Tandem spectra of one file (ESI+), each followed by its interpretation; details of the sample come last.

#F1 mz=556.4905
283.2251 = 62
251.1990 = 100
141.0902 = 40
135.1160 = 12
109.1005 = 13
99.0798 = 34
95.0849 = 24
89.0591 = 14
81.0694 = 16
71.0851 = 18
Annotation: C33H66NO5+; most likely C33H62O5 as [M+NH4]+. No structure assigned. Confidence 0.99. Retention time: 13.3 min.
Peaks:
  71.0851: C5H11+
  81.0694: C6H9+
  95.0849: C7H11+
  99.0798: C6H11O+
  109.1005: C8H13+
  135.1160: C10H15+
  141.0902: C8H13O2+
  251.1990: C16H27O2+
  283.2251: C17H31O3+

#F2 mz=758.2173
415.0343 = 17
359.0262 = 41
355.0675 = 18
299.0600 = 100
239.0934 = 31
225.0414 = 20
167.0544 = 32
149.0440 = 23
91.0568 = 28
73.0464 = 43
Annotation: Not annotated. Retention time: 13.5 min.

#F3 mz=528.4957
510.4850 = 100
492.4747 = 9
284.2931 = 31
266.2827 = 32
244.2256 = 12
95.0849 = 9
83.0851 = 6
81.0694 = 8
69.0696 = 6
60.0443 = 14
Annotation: C32H66NO4+; most likely C32H65NO4 as [M+H]+. No structure assigned. Class: Sphingolipids. Confidence 0.99. Retention time: 13.7 min.
Peaks:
  60.0443: C2H6NO+
  69.0696: C5H9+
  81.0694: C6H9+
  83.0851: C6H11+
  95.0849: C7H11+
  244.2256: C14H30NO2+
  266.2827: C18H36N+
  284.2931: C18H38NO+
  492.4747: C32H62NO2+ loss of 2 H2O
  510.4850: C32H64NO3+ loss of H2O

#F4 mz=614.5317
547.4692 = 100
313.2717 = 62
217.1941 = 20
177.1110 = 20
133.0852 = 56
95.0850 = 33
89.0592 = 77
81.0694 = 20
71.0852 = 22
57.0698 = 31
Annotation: C36H72NO6+; most likely C36H68O6 as [M+NH4]+. No structure assigned. Class: Glycerolipids. Confidence 0.99. Retention time: 13.7 min.
Peaks:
  57.0698: C4H9+
  71.0852: C5H11+
  81.0694: C6H9+
  95.0850: C7H11+
  217.1941: C16H25+
  313.2717: C19H37O3+
  547.4692: C35H63O4+ loss of CH9NO2

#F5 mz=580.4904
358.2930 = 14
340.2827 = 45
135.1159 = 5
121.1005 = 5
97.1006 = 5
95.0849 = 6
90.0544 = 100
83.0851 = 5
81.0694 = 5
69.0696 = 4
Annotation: Composition C35H66NO5+; not identified further. Class: Carboxylic acids and derivatives. Confidence 1.00. Retention time: 13.7 min.
Peaks:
  69.0696: C5H9+
  81.0694: C6H9+
  83.0851: C6H11+
  90.0544: C3H8NO2+
  95.0849: C7H11+
  97.1006: C7H13+
  121.1005: C9H13+
  135.1159: C10H15+
  340.2827: C20H38NO3+
  358.2930: C20H40NO4+

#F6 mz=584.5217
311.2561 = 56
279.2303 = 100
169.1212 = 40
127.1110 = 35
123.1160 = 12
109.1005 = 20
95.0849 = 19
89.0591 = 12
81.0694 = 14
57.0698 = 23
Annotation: C35H70NO5+; most likely C35H66O5 as [M+NH4]+. No structure assigned. Confidence 0.97. Retention time: 13.9 min.
Peaks:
  57.0698: C4H9+
  81.0694: C6H9+
  95.0849: C7H11+
  109.1005: C8H13+
  123.1160: C9H15+
  127.1110: C8H15O+
  169.1212: C10H17O2+
  279.2303: C18H31O2+
  311.2561: C19H35O3+

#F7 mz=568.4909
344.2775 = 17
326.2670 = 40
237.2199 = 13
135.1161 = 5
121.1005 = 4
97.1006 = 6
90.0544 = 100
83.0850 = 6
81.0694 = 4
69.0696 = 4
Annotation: Composition C34H66NO5+; not identified further. Class: Carboxylic acids and derivatives. Confidence 1.00. Retention time: 14.0 min.
Peaks:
  69.0696: C5H9+
  81.0694: C6H9+
  83.0850: C6H11+
  90.0544: C3H8NO2+
  97.1006: C7H13+
  121.1005: C9H13+
  135.1161: C10H15+
  237.2199: C16H29O+
  326.2670: C19H36NO3+
  344.2775: C19H38NO4+

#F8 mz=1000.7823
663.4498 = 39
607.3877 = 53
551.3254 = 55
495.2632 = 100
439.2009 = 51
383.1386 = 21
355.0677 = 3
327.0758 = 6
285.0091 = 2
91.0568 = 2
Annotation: No confident match or formula. Retention time: 14.0 min.

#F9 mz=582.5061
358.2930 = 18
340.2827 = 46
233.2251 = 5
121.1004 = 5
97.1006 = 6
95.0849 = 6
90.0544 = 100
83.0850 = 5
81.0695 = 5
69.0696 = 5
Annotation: Composition C35H68NO5+; not identified further. Class: Carboxylic acids and derivatives. Confidence 1.00. Retention time: 14.2 min.
Peaks:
  69.0696: C5H9+
  81.0695: C6H9+
  83.0850: C6H11+
  90.0544: C3H8NO2+
  95.0849: C7H11+
  97.1006: C7H13+
  121.1004: C9H13+
  233.2251: C17H29+
  340.2827: C20H38NO3+
  358.2930: C20H40NO4+

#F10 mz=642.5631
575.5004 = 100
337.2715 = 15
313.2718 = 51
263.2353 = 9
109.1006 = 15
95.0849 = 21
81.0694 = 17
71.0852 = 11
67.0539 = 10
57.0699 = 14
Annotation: Composition C38H76NO6+; not identified further. Confidence 0.99. Retention time: 14.4 min.
Peaks:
  57.0699: C4H9+
  67.0539: C5H7+
  71.0852: C5H11+
  81.0694: C6H9+
  95.0849: C7H11+
  109.1006: C8H13+
  263.2353: C18H31O+
  313.2718: C19H37O3+
  337.2715: C21H37O3+
  575.5004: C37H67O4+ loss of CH9NO2

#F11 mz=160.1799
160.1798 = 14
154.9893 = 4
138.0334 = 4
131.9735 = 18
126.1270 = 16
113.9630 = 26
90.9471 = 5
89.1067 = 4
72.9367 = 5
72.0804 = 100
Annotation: Composition C8H22N3+; not identified further. Class: Organonitrogen compounds. Confidence 1.00. Retention time: 14.6 min.
Peaks:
  72.0804: C4H10N+ loss of C4H12N2
  160.1798: C8H22N3+ precursor

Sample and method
Listed for the study as a whole: environmental samples, Synechococcus
Acquired on: Q Exactive Plus
Preparation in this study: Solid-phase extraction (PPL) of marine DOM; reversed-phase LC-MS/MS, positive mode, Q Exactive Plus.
Material: algal extract
Method: positive mode MS2, Q Exactive Plus
Data set: DOM Inter-Laboratory-LCMS-2021-Lab030
